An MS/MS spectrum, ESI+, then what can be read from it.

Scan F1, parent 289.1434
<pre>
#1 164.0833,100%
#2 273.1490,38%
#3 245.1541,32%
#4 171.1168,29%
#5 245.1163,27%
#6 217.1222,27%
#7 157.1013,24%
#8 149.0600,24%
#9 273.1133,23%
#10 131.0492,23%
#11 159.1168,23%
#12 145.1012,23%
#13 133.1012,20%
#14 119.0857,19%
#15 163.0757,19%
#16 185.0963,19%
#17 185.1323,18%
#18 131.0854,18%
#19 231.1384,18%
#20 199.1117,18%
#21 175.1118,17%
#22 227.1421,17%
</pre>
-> Composition C17H21O4+; not identified further. It comes off at 7 s.
Peak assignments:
  273.1133: C16H17O4+ loss of CH4
  245.1541: C16H21O2+ loss of CO2
  231.1384: C15H19O2+ loss of C2H2O2
  217.1222: C14H17O2+ loss of C3H4O2
  199.1117: C14H15O+ loss of C3H6O3
  185.1323: C14H17+
  185.0963: C13H13O+
  175.1118: C12H15O+
  171.1168: C13H15+
  164.0833: C10H12O2+•
  163.0757: C10H11O2+
  159.1168: C12H15+
  157.1013: C12H13+
  149.0600: C9H9O2+
  145.1012: C11H13+
  133.1012: C10H13+
  131.0854: C10H11+
  131.0492: C9H7O+
  119.0857: C9H11+

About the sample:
Source given for the study: environmental samples
Acquired on: Q Exactive
Study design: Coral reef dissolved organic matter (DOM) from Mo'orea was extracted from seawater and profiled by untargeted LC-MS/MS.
Material: seawater DOM (PPL extract)
Setting: coral reef, Mo'orea
Method: Q Exactive LC-MS/MS, PPL extract
Project: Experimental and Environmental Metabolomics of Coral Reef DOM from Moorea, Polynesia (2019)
